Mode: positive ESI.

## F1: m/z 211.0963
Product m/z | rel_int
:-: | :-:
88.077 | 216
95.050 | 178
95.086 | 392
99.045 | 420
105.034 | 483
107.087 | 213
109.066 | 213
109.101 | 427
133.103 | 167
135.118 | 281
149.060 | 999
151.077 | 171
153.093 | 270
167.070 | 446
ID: Composition C11H15O4+; not identified further. Estimated probability 0.99. It comes off at 0.2 min.
Peaks:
  95.086 = C7H11+
  99.045 = C5H7O2+
  105.034 = C7H5O+
  109.101 = C8H13+
  149.060 = C9H9O2+ (C2H6O2 lost)
  167.070 = C9H11O3+ (C2H4O lost)

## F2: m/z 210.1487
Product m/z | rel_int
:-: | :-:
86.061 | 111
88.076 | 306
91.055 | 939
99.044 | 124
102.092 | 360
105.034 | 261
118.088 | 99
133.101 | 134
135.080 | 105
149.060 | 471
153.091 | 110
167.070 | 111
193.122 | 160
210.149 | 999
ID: Composition C12H20NO2+; not identified further. Estimated probability 1.00. It comes off at 1.1 min.
Peaks:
  91.055 = C7H7+
  99.044 = C5H7O2+
  105.034 = C7H5O+
  135.080 = C9H11O+ (C3H9NO lost)
  153.091 = C9H13O2+ (C3H7N lost)
  193.122 = C12H17O2+ (NH3 lost)
  210.149 = precursor

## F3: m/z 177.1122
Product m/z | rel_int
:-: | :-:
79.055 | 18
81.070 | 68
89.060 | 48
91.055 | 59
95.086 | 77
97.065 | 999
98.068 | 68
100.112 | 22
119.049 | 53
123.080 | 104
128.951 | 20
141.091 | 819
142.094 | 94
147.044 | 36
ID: Likely formula C8H16O4 ([M+H]+, ion C8H17O4+). Estimated probability 0.97. It comes off at 0.7 min.
Structure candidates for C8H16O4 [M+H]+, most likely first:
  CC(O)C1(O)CCC(O)OC1C (in silico) 18%
  2,3-Dihydropyrenophorolic acid, CC(O)CCC(O)CCC(=O)O 4%
  something else 78%
Peaks:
  81.070 = C6H9+ (C2H8O4 lost)
  89.060 = C4H9O2+ (C4H8O2 lost)
  91.055 = C7H7+ (CH10O4 lost)
  95.086 = C7H11+ (CH6O4 lost)
  97.065 = C6H9O+ (C2H8O3 lost)
  123.080 = C8H11O+ (3 H2O lost)
  141.091 = C8H13O2+ (2 H2O lost)

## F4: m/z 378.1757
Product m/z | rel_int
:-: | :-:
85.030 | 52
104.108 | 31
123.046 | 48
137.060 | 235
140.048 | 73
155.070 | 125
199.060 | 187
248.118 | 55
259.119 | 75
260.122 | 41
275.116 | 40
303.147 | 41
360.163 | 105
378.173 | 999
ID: Unknown. It comes off at 0.6 min.

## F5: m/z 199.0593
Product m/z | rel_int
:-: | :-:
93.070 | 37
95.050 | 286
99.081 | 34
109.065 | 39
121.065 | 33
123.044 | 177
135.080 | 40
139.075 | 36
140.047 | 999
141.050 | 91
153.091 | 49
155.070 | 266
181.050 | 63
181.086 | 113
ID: Formula C9H10O5, ion [M+H]+. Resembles Syringic acid (Oc1c(OC)cc(C(=O)O)cc1OC) but not peak for peak; possibly an isomer. Class: Benzene and substituted derivatives. It comes off at 1.1 min.
Peaks:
  95.050 = C6H7O+
  121.065 = C8H9O+ (CH2O4 lost)
  123.044 = C7H7O2+ (C2H4O3 lost)
  140.047 = C7H8O3+•
  155.070 = C8H11O3+ (CO2 lost)
  181.050 = C9H9O4+ (H2O lost)

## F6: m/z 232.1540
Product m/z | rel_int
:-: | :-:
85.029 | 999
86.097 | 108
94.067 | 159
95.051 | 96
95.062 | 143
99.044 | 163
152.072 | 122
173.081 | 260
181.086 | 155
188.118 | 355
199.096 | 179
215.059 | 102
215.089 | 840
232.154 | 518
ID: Lipid: CAR 4:0 (C11H21NO4, [M+H]+). It comes off at 0.7 min.
Peaks:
  85.029 = C4H5O2+
  86.097 = C5H12N+
  99.044 = C5H7O2+
  173.081 = C8H13O4+ (C3H9N lost)
  232.154 = precursor

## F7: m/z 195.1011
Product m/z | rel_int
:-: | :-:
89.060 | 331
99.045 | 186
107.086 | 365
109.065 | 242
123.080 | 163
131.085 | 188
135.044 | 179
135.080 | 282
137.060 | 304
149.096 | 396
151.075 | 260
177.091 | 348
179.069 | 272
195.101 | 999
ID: Composition C11H15O3+; not identified further. Estimated probability 1.00. It comes off at 1.3 min.
Peaks:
  99.045 = C5H7O2+ (C6H8O lost)
  107.086 = C8H11+ (C3H4O3 lost)
  109.065 = C7H9O+ (C4H6O2 lost)
  123.080 = C8H11O+ (C3H4O2 lost)
  131.085 = C10H11+ (CH2O2 + H2O lost)
  135.044 = C8H7O2+ (C3H8O lost)
  135.080 = C9H11O+ (C2H4O2 lost)
  137.060 = C8H9O2+ (C3H6O lost)
  149.096 = C10H13O+ (CH2O2 lost)
  151.075 = C9H11O2+ (C2H4O lost)
  177.091 = C11H13O2+ (H2O lost)
  195.101 = precursor

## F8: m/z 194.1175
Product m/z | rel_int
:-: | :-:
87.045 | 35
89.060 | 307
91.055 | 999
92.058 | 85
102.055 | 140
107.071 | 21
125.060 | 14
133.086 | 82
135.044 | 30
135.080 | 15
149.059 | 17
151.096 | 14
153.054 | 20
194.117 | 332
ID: Composition C11H16NO2+; not identified further. Estimated probability 0.99. It comes off at 0.7 min.
Peaks:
  91.055 = C7H7+
  102.055 = C4H8NO2+ (C7H8 lost)
  194.117 = precursor

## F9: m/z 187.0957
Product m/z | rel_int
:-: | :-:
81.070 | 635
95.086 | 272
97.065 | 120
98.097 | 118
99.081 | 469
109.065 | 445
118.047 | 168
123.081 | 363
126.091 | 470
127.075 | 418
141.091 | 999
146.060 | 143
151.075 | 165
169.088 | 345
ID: Likely formula C9H14O4 ([M+H]+, ion C9H15O4+). Estimated probability 0.92. It comes off at 0.9 min.
Peaks:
  81.070 = C6H9+
  95.086 = C7H11+ (C2H4O4 lost)
  97.065 = C6H9O+ (C3H6O3 lost)
  99.081 = C6H11O+ (C3H4O3 lost)
  109.065 = C7H9O+ (C2H6O3 lost)
  123.081 = C8H11O+ (CH2O2 + H2O lost)
  127.075 = C7H11O2+ (C2H4O2 lost)
  141.091 = C8H13O2+ (CH2O2 lost)
  151.075 = C9H11O2+ (2 H2O lost)

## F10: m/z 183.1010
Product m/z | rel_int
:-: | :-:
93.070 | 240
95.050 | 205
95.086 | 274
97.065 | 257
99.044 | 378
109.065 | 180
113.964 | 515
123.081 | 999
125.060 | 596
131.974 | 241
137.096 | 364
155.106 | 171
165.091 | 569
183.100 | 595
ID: Composition C10H15O3+; not identified further. Estimated probability 1.00. It comes off at 1.3 min.
Peaks:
  93.070 = C7H9+ (C3H6O3 lost)
  95.050 = C6H7O+ (C4H8O2 lost)
  95.086 = C7H11+ (C3H4O3 lost)
  97.065 = C6H9O+ (C4H6O2 lost)
  99.044 = C5H7O2+ (C5H8O lost)
  109.065 = C7H9O+ (C3H6O2 lost)
  123.081 = C8H11O+ (C2H4O2 lost)
  125.060 = C7H9O2+ (C3H6O lost)
  137.096 = C9H13O+ (CH2O2 lost)
  155.106 = C9H15O2+ (CO lost)
  165.091 = C10H13O2+ (H2O lost)
  183.100 = precursor

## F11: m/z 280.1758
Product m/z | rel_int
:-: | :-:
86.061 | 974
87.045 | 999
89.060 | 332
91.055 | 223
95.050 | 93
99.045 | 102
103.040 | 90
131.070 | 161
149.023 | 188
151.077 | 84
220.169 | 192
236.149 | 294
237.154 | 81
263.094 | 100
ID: Composition C12H26NO6+; not identified further. This ion alone may not settle the call. Estimated probability 0.91. It comes off at 1.3 min.
Peaks:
  86.061 = C4H8NO+
  87.045 = C4H7O2+
  89.060 = C4H9O2+
  91.055 = C7H7+
  131.070 = C6H11O3+
  236.149 = C10H22NO5+ (C2H4O lost)

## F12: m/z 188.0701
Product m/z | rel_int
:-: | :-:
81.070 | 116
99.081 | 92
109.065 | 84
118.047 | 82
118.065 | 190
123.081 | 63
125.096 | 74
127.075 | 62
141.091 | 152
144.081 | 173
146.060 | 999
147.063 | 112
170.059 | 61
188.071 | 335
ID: Composition C11H10NO2+; not identified further. Estimated probability 0.99. It comes off at 1.0 min.
Peaks:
  118.065 = C8H8N+ (C3H2O2 lost)
  144.081 = C10H10N+ (CO2 lost)
  146.060 = C9H8NO+ (C2H2O lost)
  170.059 = C11H8NO+ (H2O lost)
  188.071 = precursor

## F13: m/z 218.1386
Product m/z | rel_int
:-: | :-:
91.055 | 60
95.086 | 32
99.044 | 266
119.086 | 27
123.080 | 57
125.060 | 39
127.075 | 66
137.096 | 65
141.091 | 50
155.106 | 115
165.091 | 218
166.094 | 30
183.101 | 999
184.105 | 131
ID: Likely formula C10H16O4 ([M+NH4]+, ion C10H20NO4+). Estimated probability 0.99. It comes off at 1.5 min.
Structure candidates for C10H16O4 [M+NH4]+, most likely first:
  6,9-dioxo-decanoic acid, CC(=O)CCC(=O)CCCCC(=O)O 18%
  something else 82%
Peaks:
  91.055 = C7H7+
  99.044 = C5H7O2+
  123.080 = C8H11O+ (C2H9NO3 lost)
  127.075 = C7H11O2+ (C3H9NO2 lost)
  137.096 = C9H13O+ (CH7NO3 lost)
  141.091 = C8H13O2+ (C2H7NO2 lost)
  155.106 = C9H15O2+ (CH5NO2 lost)
  165.091 = C10H13O2+ (2 H2O + NH3 lost)
  183.101 = C10H15O3+ (H2O + NH3 lost)

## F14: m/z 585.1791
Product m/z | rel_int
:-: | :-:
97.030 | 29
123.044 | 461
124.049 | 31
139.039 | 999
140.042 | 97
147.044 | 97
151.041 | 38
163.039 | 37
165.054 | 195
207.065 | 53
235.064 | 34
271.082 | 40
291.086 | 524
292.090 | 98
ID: Composition C26H33O15+; not identified further. Likely class: Flavonoids. Estimated probability 1.00. It comes off at 1.6 min.
Peaks:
  123.044 = C7H7O2+
  139.039 = C7H7O3+
  147.044 = C9H7O2+
  165.054 = C9H9O3+
  207.065 = C11H11O4+
  271.082 = C12H15O7+
  291.086 = C15H15O6+

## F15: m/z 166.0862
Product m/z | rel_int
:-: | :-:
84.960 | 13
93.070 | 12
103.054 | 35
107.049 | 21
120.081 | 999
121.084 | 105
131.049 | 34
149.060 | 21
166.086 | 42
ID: Composition C9H12NO2+; not identified further. Likely class: Carboxylic acids and derivatives. Estimated probability 1.00. It comes off at 0.6 min.
Peaks:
  120.081 = C8H10N+ (CH2O2 lost)
  166.086 = precursor

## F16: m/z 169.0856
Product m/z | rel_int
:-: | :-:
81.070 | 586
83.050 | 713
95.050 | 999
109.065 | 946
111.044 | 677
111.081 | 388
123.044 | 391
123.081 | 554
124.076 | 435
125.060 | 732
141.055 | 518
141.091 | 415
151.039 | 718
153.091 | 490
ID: Likely formula C9H12O3 ([M+H]+, ion C9H13O3+). Estimated probability 0.77. It comes off at 0.6 min.
Peaks:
  81.070 = C6H9+ (C3H4O3 lost)
  83.050 = C5H7O+ (C4H6O2 lost)
  95.050 = C6H7O+ (C3H6O2 lost)
  109.065 = C7H9O+ (C2H4O2 lost)
  111.044 = C6H7O2+ (C3H6O lost)
  111.081 = C7H11O+ (C2H2O2 lost)
  123.044 = C7H7O2+ (C2H6O lost)
  123.081 = C8H11O+ (CH2O2 lost)
  125.060 = C7H9O2+ (C2H4O lost)
  141.055 = C7H9O3+ (C2H4 lost)
  141.091 = C8H13O2+ (CO lost)

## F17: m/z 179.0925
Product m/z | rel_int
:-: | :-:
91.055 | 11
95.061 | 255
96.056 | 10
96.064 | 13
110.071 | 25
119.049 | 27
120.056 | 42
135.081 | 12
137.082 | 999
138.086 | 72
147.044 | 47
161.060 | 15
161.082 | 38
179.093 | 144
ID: Composition C8H11N4O+; not identified further. Estimated probability 1.00. It comes off at 0.2 min.
Peaks:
  95.061 = C5H7N2+ (C3H4N2O lost)
  120.056 = C6H6N3+ (C2H5NO lost)
  137.082 = C6H9N4+ (C2H2O lost)
  179.093 = precursor

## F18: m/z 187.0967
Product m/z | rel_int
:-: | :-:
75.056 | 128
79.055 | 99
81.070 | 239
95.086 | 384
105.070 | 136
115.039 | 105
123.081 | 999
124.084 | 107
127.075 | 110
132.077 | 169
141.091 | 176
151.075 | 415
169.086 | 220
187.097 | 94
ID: Composition C9H15O4+; not identified further. Estimated probability 1.00. It comes off at 1.5 min.
Peaks:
  79.055 = C6H7+
  81.070 = C6H9+
  95.086 = C7H11+ (C2H4O4 lost)
  105.070 = C8H9+ (CH6O4 lost)
  115.039 = C5H7O3+ (C4H8O lost)
  123.081 = C8H11O+ (CH2O2 + H2O lost)
  127.075 = C7H11O2+ (C2H4O2 lost)
  141.091 = C8H13O2+ (CH2O2 lost)
  151.075 = C9H11O2+ (2 H2O lost)
  169.086 = C9H13O3+ (H2O lost)
  187.097 = precursor

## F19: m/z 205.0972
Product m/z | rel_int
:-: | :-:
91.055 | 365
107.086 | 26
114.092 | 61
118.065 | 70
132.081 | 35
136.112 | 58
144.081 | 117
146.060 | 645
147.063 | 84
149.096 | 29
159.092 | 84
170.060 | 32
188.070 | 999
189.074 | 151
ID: Formula C11H12N2O2, ion [M+H]+. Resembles Tryptophan (NC(Cc1c[nH]c2ccccc12)C(=O)O) but not peak for peak; possibly an isomer. The isomer O=C(O)CNCc1c[nH]c2ccccc12 fits about as well. (Indoles and derivatives). It comes off at 1.0 min.
Peaks:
  118.065 = C8H8N+ (C3H5NO2 lost)
  132.081 = C9H10N+ (C2H3NO2 lost)
  144.081 = C10H10N+ (CH3NO2 lost)
  146.060 = C9H8NO+ (C2H5NO lost)
  159.092 = C10H11N2+ (CH2O2 lost)
  170.060 = C11H8NO+ (H2O + NH3 lost)
  188.070 = C11H10NO2+ (NH3 lost)

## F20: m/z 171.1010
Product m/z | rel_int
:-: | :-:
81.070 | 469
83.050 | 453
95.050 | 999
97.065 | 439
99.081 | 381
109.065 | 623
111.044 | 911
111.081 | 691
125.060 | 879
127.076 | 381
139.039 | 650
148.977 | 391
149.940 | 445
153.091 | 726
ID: Composition C9H15O3+; not identified further. Estimated probability 1.00. It comes off at 0.6 min.
Peaks:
  81.070 = C6H9+ (C3H6O3 lost)
  83.050 = C5H7O+ (C4H8O2 lost)
  95.050 = C6H7O+ (C3H8O2 lost)
  97.065 = C6H9O+ (C3H6O2 lost)
  99.081 = C6H11O+ (C3H4O2 lost)
  109.065 = C7H9O+ (C2H6O2 lost)
  111.044 = C6H7O2+ (C3H8O lost)
  111.081 = C7H11O+ (C2H4O2 lost)
  125.060 = C7H9O2+ (C2H6O lost)
  127.076 = C7H11O2+ (C2H4O lost)
  153.091 = C9H13O2+ (H2O lost)

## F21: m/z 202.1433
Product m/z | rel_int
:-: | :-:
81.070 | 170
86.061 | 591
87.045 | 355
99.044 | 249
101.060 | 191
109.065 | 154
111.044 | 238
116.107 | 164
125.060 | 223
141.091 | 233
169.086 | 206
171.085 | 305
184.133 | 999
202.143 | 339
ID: Likely formula C10H19NO3 ([M+H]+, ion C10H20NO3+). Estimated probability 0.94. It comes off at 1.0 min.
Peaks:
  81.070 = C6H9+
  86.061 = C4H8NO+
  87.045 = C4H7O2+
  99.044 = C5H7O2+
  101.060 = C5H9O2+
  109.065 = C7H9O+ (C3H11NO2 lost)
  111.044 = C6H7O2+ (C4H13NO lost)
  116.107 = C6H14NO+ (C4H6O2 lost)
  125.060 = C7H9O2+ (C3H11NO lost)
  141.091 = C8H13O2+ (C2H7NO lost)
  184.133 = C10H18NO2+ (H2O lost)
  202.143 = precursor

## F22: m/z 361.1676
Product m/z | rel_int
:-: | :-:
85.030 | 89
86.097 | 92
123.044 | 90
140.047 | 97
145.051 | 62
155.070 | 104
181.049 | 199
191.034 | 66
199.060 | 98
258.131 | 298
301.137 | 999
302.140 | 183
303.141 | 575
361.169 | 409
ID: No annotation. It comes off at 0.7 min.

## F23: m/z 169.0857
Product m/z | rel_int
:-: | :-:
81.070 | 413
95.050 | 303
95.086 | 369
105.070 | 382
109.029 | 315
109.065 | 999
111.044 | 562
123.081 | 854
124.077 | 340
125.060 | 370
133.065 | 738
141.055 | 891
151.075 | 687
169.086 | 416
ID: Composition C9H13O3+; not identified further. Estimated probability 1.00. It comes off at 1.3 min.
Peaks:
  81.070 = C6H9+ (C3H4O3 lost)
  95.050 = C6H7O+ (C3H6O2 lost)
  95.086 = C7H11+ (C2H2O3 lost)
  105.070 = C8H9+ (CH2O2 + H2O lost)
  109.029 = C6H5O2+ (C3H8O lost)
  109.065 = C7H9O+ (C2H4O2 lost)
  111.044 = C6H7O2+ (C3H6O lost)
  123.081 = C8H11O+ (CH2O2 lost)
  125.060 = C7H9O2+ (C2H4O lost)
  133.065 = C9H9O+ (2 H2O lost)
  141.055 = C7H9O3+ (C2H4 lost)
  151.075 = C9H11O2+ (H2O lost)
  169.086 = precursor

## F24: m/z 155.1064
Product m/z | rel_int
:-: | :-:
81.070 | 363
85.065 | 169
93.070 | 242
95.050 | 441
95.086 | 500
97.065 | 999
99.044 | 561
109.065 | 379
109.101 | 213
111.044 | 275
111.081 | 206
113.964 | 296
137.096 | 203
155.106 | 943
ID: Composition C9H15O2+; not identified further. Estimated probability 1.00. It comes off at 1.5 min.
Peaks:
  81.070 = C6H9+ (C3H6O2 lost)
  85.065 = C5H9O+ (C4H6O lost)
  93.070 = C7H9+ (C2H6O2 lost)
  95.050 = C6H7O+ (C3H8O lost)
  95.086 = C7H11+ (C2H4O2 lost)
  97.065 = C6H9O+ (C3H6O lost)
  99.044 = C5H7O2+ (C4H8 lost)
  109.065 = C7H9O+ (C2H6O lost)
  109.101 = C8H13+ (CH2O2 lost)
  111.044 = C6H7O2+ (C3H8 lost)
  111.081 = C7H11O+ (C2H4O lost)
  137.096 = C9H13O+ (H2O lost)
  155.106 = precursor

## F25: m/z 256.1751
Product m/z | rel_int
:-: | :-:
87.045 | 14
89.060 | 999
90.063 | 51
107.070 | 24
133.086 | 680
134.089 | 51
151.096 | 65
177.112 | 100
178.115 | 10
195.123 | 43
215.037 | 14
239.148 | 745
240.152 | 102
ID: C10H22O6, seen as [M+NH4]+; assigned to pentaethylene glycol, OCCOCCOCCOCCOCCO. Likely class: Organooxygen compounds. Estimated probability 0.91. It comes off at 0.9 min.
Structure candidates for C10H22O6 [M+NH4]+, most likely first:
  pentaethylene glycol, OCCOCCOCCOCCOCCO 91%
  something else 9%
Peaks:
  89.060 = C4H9O2+ (piece *CCOCCO)
  151.096 = C6H15O4+ (piece *OCCOCCOCCO)
  177.112 = C8H17O4+ (piece *CCOCCOCCOCCO)
  195.123 = C8H19O5+ (piece *OCCOCCOCCOCCO)
  239.148 = C10H23O6+ (NH3 lost)

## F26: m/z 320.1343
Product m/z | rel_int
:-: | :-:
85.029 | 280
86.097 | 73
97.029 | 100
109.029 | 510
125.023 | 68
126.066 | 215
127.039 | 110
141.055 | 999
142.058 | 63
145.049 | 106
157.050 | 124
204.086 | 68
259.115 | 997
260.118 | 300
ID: Likely formula C13H18O8 ([M+NH4]+, ion C13H22NO8+). Estimated probability 0.97. It comes off at 0.6 min.
Peaks:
  85.029 = C4H5O2+
  97.029 = C5H5O2+
  109.029 = C6H5O2+
  125.023 = C6H5O3+
  127.039 = C6H7O3+
  141.055 = C7H9O3+
  145.049 = C6H9O4+
  157.050 = C7H9O4+
  204.086 = C8H14NO5+

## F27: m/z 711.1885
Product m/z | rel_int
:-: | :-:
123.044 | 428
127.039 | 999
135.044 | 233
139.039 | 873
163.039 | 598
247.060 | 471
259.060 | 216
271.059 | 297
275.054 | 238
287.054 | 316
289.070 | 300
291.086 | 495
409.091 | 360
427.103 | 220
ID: Likely formula C35H34O16 ([M+H]+, ion C35H35O16+). Likely class: Flavonoids. Estimated probability 0.98. It comes off at 1.6 min.
Structure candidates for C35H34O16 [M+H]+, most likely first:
  Oc1cc(O)c2c(c1)OC(c1ccc(O)c(O)c1)C(OC1OCC(O)C(O)C1O)C2c1c(O)cc(O)c2c1OC(c1ccc(O)c(O)c1)C(O)C2 (in silico) 16%
  Oc1cc(O)c2c(c1)OC(c1ccc(O)c(O)c1)C(O)C2c1c(OC2OCC(O)C(O)C2O)cc(O)c2c1OC(c1ccc(O)c(O)c1)C(O)C2 6%
  something else 78%
Peaks:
  123.044 = C7H7O2+
  127.039 = C6H7O3+
  135.044 = C8H7O2+
  139.039 = C7H7O3+
  163.039 = C9H7O3+
  247.060 = C13H11O5+
  259.060 = C14H11O5+
  271.059 = C15H11O5+
  275.054 = C14H11O6+
  287.054 = C15H11O6+
  289.070 = C15H13O6+
  291.086 = C15H15O6+
  409.091 = C22H17O8+
  427.103 = C22H19O9+

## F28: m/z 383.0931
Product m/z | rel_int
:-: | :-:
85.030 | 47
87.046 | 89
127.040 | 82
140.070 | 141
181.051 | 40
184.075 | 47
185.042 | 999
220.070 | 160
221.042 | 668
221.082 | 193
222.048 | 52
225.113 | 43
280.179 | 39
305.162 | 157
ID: Not annotated. It comes off at 1.1 min.

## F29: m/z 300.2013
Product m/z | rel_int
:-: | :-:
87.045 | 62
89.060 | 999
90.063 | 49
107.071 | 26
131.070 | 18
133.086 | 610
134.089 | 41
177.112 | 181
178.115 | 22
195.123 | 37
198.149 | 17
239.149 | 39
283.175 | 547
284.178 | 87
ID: C12H26O7, seen as [M+NH4]+; assigned to Hexaethylene glycol, OCCOCCOCCOCCOCCOCCO. Likely class: Organooxygen compounds. Estimated probability 0.94. It comes off at 1.4 min.
Structure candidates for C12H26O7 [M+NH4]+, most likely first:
  Hexaethylene glycol, OCCOCCOCCOCCOCCOCCO 94%
  something else 6%
Peaks:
  87.045 = C4H7O2+
  89.060 = C4H9O2+ (piece *CCOCCO)
  283.175 = C12H27O7+ (NH3 lost)

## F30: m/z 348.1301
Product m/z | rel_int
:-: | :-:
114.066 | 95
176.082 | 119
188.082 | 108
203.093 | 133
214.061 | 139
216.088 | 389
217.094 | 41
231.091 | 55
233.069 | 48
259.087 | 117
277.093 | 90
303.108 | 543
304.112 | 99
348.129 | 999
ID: [M+H]+ of C15H17N5O5: Kinetin Riboside, OCC1OC(n2cnc3c(NCc4ccco4)ncnc32)C(O)C1O, or an isomer much like it. Estimated probability 0.90. It comes off at 0.6 min.
Structure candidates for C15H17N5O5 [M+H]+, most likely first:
  Kinetin Riboside, OCC1OC(n2cnc3c(NCc4ccco4)ncnc32)C(O)C1O 48%
  CC#Cc1nc(N)c2c(C(N)=O)cn(C3OC(CO)C(O)C3O)c2n1 6%
  something else 46%
Peaks:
  114.066 = C4H8N3O+
  176.082 = C9H10N3O+
  188.082 = C10H10N3O+
  214.061 = C11H8N3O2+
  216.088 = C10H10N5O+
  259.087 = C15H9N5+•
  277.093 = C12H13N4O4+ (C3H5NO lost)
  303.108 = C14H15N4O4+ (CH3NO lost)
  348.129 = precursor

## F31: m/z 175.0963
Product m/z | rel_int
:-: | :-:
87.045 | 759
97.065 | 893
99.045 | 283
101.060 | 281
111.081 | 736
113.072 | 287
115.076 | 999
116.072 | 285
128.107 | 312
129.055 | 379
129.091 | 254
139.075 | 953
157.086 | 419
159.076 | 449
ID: Likely formula C8H14O4 ([M+H]+, ion C8H15O4+). Estimated probability 0.95. It comes off at 0.5 min.
Peaks:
  87.045 = C4H7O2+ (C4H8O2 lost)
  97.065 = C6H9O+ (C2H6O3 lost)
  99.045 = C5H7O2+ (C3H8O2 lost)
  101.060 = C5H9O2+ (C3H6O2 lost)
  111.081 = C7H11O+ (CH2O2 + H2O lost)
  115.076 = C6H11O2+ (C2H4O2 lost)
  129.055 = C6H9O3+ (C2H6O lost)
  129.091 = C7H13O2+ (CH2O2 lost)
  139.075 = C8H11O2+ (2 H2O lost)
  157.086 = C8H13O3+ (H2O lost)

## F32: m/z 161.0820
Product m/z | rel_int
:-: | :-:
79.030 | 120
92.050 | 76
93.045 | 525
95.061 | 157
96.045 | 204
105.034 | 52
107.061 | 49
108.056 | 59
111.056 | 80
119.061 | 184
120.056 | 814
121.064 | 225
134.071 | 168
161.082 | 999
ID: Composition C8H9N4+; not identified further. Estimated probability 0.97. It comes off at 0.3 min.
Peaks:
  79.030 = C4H3N2+ (C4H6N2 lost)
  92.050 = C6H6N+ (C2H3N3 lost)
  93.045 = C5H5N2+ (C3H4N2 lost)
  95.061 = C5H7N2+ (C3H2N2 lost)
  107.061 = C6H7N2+ (C2H2N2 lost)
  108.056 = C5H6N3+ (C3H3N lost)
  119.061 = C7H7N2+ (CH2N2 lost)
  120.056 = C6H6N3+ (C2H3N lost)
  121.064 = C6H7N3+•
  134.071 = C7H8N3+ (HCN lost)
  161.082 = precursor

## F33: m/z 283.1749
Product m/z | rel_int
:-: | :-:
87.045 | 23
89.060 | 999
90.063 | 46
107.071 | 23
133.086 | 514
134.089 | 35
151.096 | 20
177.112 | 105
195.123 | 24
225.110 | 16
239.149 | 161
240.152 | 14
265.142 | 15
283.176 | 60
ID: [M+H]+, C12H26O7, OCCOCCOCCOCCOCCOCCO, Hexaethylene glycol [level 2]. Class: Organooxygen compounds. May be an in-source fragment of F29. It comes off at 1.4 min.
Peaks:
  87.045 = C4H7O2+
  89.060 = C4H9O2+ (piece *CCOCCO)
  151.096 = C6H15O4+ (piece *OCCOCCOCCO)
  177.112 = C8H17O4+ (piece *CCOCCOCCOCCO)
  195.123 = C8H19O5+ (piece *OCCOCCOCCOCCO)
  239.149 = C10H23O6+ (C2H4O lost)
  283.176 = precursor

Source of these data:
Listed for the study as a whole: Homo sapiens, environmental samples
Mass spectrometer: Orbitrap (Q-Exactive)
Preparation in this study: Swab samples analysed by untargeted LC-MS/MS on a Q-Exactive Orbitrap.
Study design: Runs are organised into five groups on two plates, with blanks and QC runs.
Material: swab
